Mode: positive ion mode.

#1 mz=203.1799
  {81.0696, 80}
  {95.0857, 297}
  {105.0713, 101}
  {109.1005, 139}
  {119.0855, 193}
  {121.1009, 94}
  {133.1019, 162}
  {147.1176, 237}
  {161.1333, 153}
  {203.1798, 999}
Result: The ion is C15H23+. Retention 442 s.
Peaks:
- 81.0696 C6H9+
- 95.0857 C7H11+
- 109.1005 C8H13+ loss of C7H10
- 119.0855 C9H11+ loss of C6H12
- 121.1009 C9H13+ loss of C6H10
- 133.1019 C10H13+ loss of C5H10
- 147.1176 C11H15+ loss of C4H8
- 161.1333 C12H17+ loss of C3H6
- 203.1798 C15H23+ (precursor)

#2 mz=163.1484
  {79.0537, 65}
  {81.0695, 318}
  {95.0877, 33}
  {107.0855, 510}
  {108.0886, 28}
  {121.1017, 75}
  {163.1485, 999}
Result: The ion is C12H19+. Retention 442 s.
Peaks:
- 79.0537 C6H7+ loss of C6H12
- 81.0695 C6H9+ loss of C6H10
- 107.0855 C8H11+ loss of C4H8
- 121.1017 C9H13+ loss of C3H6
- 163.1485 C12H19+ (precursor)

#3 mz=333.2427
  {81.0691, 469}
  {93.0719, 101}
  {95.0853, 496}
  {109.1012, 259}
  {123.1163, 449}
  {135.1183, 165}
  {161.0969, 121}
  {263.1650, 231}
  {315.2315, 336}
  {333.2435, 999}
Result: The ion is C21H33O3+. Retention 448 s.
Peaks:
- 81.0691 C6H9+
- 95.0853 C7H11+
- 109.1012 C8H13+
- 123.1163 C9H15+
- 161.0969 C11H13O+
- 263.1650 C16H23O3+ loss of C5H10
- 315.2315 C21H31O2+ loss of H2O
- 333.2435 C21H33O3+ (precursor)

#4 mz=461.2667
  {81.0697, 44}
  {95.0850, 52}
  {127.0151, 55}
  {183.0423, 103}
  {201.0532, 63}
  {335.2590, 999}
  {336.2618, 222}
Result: Ion C23H42O7P+, likely [M+H]+ of C23H41O7P; structure open. Likely class: Glycerophospholipids. Retention 451 s.
Peaks:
- 81.0697 C6H9+
- 95.0850 C7H11+
- 127.0151 C2H8O4P+
- 183.0423 C5H12O5P+
- 201.0532 C5H14O6P+
- 335.2590 C21H35O3+
Ranked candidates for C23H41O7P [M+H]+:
- CCC=CCC=CCC=CCCCCCCCC(=O)OCC(O)COP(=O)(O)OCC 0.44
- CCC=CCC=CCC=CCCCCCCCC(=O)OC(CO)COP(=O)(O)OCC (in silico) 0.04
- something else 0.52

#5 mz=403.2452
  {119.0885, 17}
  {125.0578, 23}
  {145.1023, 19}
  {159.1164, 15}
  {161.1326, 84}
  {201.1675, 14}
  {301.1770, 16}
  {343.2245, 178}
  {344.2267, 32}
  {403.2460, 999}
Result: Ion C22H36NaO5+, likely [M+Na]+ of C22H36O5; structure open. Retention 453 s.
Peaks:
- 125.0578 C5H10NaO2+
- 159.1164 C12H15+
- 161.1326 C12H17+
- 301.1770 C17H26NaO3+
- 343.2245 C20H32NaO3+ loss of C2H4O2
- 403.2460 C22H36NaO5+ (precursor)

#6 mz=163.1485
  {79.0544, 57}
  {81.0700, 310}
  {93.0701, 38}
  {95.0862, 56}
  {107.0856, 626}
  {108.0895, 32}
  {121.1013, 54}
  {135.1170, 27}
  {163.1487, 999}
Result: The ion is C12H19+. Retention 473 s.
Peaks:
- 79.0544 C6H7+ loss of C6H12
- 81.0700 C6H9+ loss of C6H10
- 93.0701 C7H9+ loss of C5H10
- 95.0862 C7H11+ loss of C5H8
- 107.0856 C8H11+ loss of C4H8
- 121.1013 C9H13+ loss of C3H6
- 135.1170 C10H15+ loss of C2H4
- 163.1487 C12H19+ (precursor)

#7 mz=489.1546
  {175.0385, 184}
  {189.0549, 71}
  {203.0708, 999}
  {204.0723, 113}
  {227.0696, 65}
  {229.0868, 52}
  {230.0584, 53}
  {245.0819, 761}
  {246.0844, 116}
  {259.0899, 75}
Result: The ion is C28H25O8+. Likely class: Coumarins and derivatives. Retention 477 s.
Peaks:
- 175.0385 C10H7O3+
- 189.0549 C11H9O3+
- 203.0708 C12H11O3+
- 227.0696 C14H11O3+
- 229.0868 C14H13O3+
- 245.0819 C14H13O4+

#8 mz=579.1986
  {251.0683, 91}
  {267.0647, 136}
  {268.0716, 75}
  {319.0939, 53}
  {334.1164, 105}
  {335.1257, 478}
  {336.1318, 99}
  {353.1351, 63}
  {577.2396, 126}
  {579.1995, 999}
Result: Ion C33H32NaO8+, likely [M+Na]+ of C33H32O8; structure open. Retention 478 s.
Peaks:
- 251.0683 C14H12NaO3+
- 267.0647 C16H11O4+
- 268.0716 C14H13NaO4+•
- 319.0939 C18H16NaO4+
- 335.1257 C19H20NaO4+
- 353.1351 C19H22NaO5+
- 579.1995 C33H32NaO8+ (precursor)
Ranked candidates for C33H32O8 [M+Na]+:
- C=CC(C)(C)c1c2c(c(OC3c4c(ccc5ccc(=O)oc45)OC(C)(C)C3O)c3ccc(=O)oc13)C=CC(C)(C)O2 0.09
- C=CC(C)(C)c1c2c(cc3ccc(=O)oc13)C(OC1c3c(ccc4ccc(=O)oc34)OC(C)(C)C1O)=CC(C)(C)O2 0.03
- something else 0.88

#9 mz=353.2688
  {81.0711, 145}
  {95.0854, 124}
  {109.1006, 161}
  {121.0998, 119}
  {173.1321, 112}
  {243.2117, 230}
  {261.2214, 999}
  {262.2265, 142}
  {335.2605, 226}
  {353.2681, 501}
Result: Ion C21H37O4+, likely [M+H]+ of C21H36O4; structure open. Retention 485 s.
Peaks:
- 95.0854 C7H11+
- 109.1006 C8H13+
- 173.1321 C13H17+
- 243.2117 C18H27+
- 261.2214 C18H29O+ loss of C3H8O3
- 353.2681 C21H37O4+ (precursor)

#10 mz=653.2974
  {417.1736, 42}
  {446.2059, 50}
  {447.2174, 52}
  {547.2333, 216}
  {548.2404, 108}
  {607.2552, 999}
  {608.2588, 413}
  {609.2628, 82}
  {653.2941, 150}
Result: Ion C37H41N4O7+, likely [M+H]+ of C37H40N4O7; structure open. Likely class: Tetrapyrroles and derivatives. Retention 525 s.
Peaks:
- 547.2333 C33H31N4O4+
- 548.2404 C30H34N3O7+
- 607.2552 C35H35N4O6+ loss of C2H6O
- 653.2941 C37H41N4O7+ (precursor)

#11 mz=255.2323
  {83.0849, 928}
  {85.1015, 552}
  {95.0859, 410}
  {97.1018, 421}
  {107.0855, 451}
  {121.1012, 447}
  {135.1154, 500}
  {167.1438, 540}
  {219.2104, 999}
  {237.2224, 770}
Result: The ion is C16H31O2+. Retention 548 s.
Peaks:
- 83.0849 C6H11+
- 85.1015 C6H13+
- 95.0859 C7H11+
- 97.1018 C7H13+
- 107.0855 C8H11+
- 121.1012 C9H13+
- 167.1438 C11H19O+ loss of C5H12O
- 219.2104 C16H27+ loss of 2 H2O
- 237.2224 C16H29O+ loss of H2O

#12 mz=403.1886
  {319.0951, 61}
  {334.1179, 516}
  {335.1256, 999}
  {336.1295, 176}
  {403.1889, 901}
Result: Ion C24H28NaO4+, likely [M+Na]+ of C24H28O4; structure open. Retention 554 s.
Peaks:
- 319.0951 C18H16NaO4+ loss of C6H12
- 334.1179 C19H19NaO4+•
- 335.1256 C19H20NaO4+ loss of C5H8
- 403.1889 C24H28NaO4+ (precursor)
Ranked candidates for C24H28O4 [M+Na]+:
- Ponfolin, C=CC(C)(C)Oc1c2c(c(C(C)(C)C=C)c3oc(=O)ccc13)OC(C)(C)C=C2 0.26
- Clausarin, C=CC(C)(C)c1cc2c(O)c3c(c(C(C)(C)C=C)c2oc1=O)OC(C)(C)C=C3 0.04
- something else 0.70

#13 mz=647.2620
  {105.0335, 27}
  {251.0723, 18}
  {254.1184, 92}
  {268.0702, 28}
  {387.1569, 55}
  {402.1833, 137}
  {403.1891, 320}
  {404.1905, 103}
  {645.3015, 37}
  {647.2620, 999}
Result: Ion C38H40NaO8+, likely [M+Na]+ of C38H40O8; structure open. Likely class: Coumarins and derivatives. Retention 567 s.
Peaks:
- 105.0335 C7H5O+
- 387.1569 C23H24NaO4+
- 402.1833 C26H26O4+•
- 403.1891 C24H28NaO4+
- 647.2620 C38H40NaO8+ (precursor)
Ranked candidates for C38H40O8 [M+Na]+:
- C=CC(C)(C)c1cc2c(OC3c4c(ccc5ccc(=O)oc45)OC(C)(C)C3O)c3c(c(C(C)(C)C=C)c2oc1=O)OC(C)(C)C=C3 0.30
- something else 0.70

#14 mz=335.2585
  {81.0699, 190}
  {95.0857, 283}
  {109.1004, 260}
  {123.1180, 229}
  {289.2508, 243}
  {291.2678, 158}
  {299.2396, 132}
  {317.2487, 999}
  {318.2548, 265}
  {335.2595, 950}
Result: The ion is C21H35O3+. Retention 577 s.
Peaks:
- 81.0699 C6H9+
- 95.0857 C7H11+
- 109.1004 C8H13+
- 291.2678 C20H35O+ loss of CO2
- 317.2487 C21H33O2+ loss of H2O
- 335.2595 C21H35O3+ (precursor)

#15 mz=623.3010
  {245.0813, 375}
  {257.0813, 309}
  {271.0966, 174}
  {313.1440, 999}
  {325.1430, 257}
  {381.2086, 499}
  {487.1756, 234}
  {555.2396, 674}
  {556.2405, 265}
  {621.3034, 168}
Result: Ion C39H43O7+, likely [M+H]+ of C39H42O7; structure open. Retention 659 s.
Peaks:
- 245.0813 C14H13O4+
- 257.0813 C15H13O4+
- 271.0966 C16H15O4+
- 313.1440 C19H21O4+
- 325.1430 C20H21O4+
- 487.1756 C29H27O7+
- 555.2396 C34H35O7+ loss of C5H8

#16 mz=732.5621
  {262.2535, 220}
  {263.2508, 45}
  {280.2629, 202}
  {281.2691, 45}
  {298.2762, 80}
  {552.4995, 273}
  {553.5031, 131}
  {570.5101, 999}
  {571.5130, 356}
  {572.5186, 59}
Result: Ion C40H78NO10+, likely [M+H]+ of C40H77NO10; structure open. Likely class: Sphingolipids. Retention 661 s.
Peaks:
- 262.2535 C18H32N+
- 280.2629 C18H34NO+
- 552.4995 C34H66NO4+
- 570.5101 C34H68NO5+

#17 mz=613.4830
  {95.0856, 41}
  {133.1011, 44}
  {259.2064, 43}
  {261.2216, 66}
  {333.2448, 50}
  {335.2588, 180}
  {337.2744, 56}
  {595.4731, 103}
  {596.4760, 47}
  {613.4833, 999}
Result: Ion C39H65O5+, likely [M+H]+ of C39H64O5; structure open. Likely class: Glycerolipids. Retention 661 s.
Peaks:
- 95.0856 C7H11+
- 133.1011 C10H13+
- 259.2064 C18H27O+
- 261.2216 C18H29O+
- 335.2588 C21H35O3+
- 337.2744 C21H37O3+
- 595.4731 C39H63O4+ loss of H2O
- 613.4833 C39H65O5+ (precursor)

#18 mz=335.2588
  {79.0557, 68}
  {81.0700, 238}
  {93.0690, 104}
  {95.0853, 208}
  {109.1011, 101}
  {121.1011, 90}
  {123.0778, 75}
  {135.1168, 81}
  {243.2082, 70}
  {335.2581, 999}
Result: The ion is C21H35O3+. Retention 663 s.
Peaks:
- 81.0700 C6H9+
- 93.0690 C7H9+
- 95.0853 C7H11+
- 109.1011 C8H13+
- 121.1011 C9H13+
- 135.1168 C10H15+
- 335.2581 C21H35O3+ (precursor)
Ranked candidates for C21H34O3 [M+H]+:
- CC(=O)OC1CC(C)=CCCC(C)=CCC2(C(C)C)CCC1(C)O2 0.10
- something else 0.90

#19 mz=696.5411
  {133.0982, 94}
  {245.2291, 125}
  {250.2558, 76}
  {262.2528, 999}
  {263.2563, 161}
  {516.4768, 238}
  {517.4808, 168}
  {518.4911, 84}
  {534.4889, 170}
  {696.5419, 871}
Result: The ion is C40H74NO8+. Likely class: Sphingolipids. Retention 690 s.
Peaks:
- 262.2528 C18H32N+
- 516.4768 C34H62NO2+
- 534.4889 C34H64NO3+
- 696.5419 C40H74NO8+ (precursor)

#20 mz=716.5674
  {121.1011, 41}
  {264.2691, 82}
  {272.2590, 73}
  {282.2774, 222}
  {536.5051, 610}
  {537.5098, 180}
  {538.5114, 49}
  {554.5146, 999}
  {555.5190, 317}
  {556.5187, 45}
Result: [M+H-H2O]+ of HexCer 34:0;O4, C40H79NO10. Retention 708 s.
Peaks:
- 121.1011 C9H13+
- 264.2691 C18H34N+
- 272.2590 C16H34NO2+
- 536.5051 C34H66NO3+
- 554.5146 C34H68NO4+

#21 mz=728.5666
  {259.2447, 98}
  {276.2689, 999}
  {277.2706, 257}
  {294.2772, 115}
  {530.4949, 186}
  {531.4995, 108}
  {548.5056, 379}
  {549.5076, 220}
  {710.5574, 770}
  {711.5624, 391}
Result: [M+H]+ of HexCer 35:2;O3, C41H77NO9. Retention 709 s.
Peaks:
- 276.2689 C19H34N+
- 530.4949 C35H64NO2+
- 531.4995 C32H67O5+
- 548.5056 C35H66NO3+
- 710.5574 C41H76NO8+ loss of H2O

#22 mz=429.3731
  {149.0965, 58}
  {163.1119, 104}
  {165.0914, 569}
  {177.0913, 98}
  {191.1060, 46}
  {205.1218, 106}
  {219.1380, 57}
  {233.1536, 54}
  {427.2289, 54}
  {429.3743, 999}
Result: The ion is C29H49O2+. Likely class: Prenol lipids. Retention 742 s.
Peaks:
- 149.0965 C10H13O+
- 163.1119 C11H15O+
- 165.0914 C10H13O2+
- 177.0913 C11H13O2+
- 191.1060 C12H15O2+
- 205.1218 C13H17O2+
- 219.1380 C14H19O2+
- 233.1536 C15H21O2+
- 429.3743 C29H49O2+ (precursor)
Ranked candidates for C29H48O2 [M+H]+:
- Cc1c(C)c2c(c(C)c1O)CCC(C)(C=CCC(C)CCCC(C)CCCC(C)C)O2 0.26
- something else 0.74

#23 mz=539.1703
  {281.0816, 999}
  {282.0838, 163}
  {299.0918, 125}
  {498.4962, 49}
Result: The ion is C30H28NaO8+. Retention 901 s.
Peaks:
- 281.0816 C17H13O4+
- 299.0918 C17H15O5+

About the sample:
Organism or sample type: Citrus sinensis
Instrument: maXis 4G
Preparation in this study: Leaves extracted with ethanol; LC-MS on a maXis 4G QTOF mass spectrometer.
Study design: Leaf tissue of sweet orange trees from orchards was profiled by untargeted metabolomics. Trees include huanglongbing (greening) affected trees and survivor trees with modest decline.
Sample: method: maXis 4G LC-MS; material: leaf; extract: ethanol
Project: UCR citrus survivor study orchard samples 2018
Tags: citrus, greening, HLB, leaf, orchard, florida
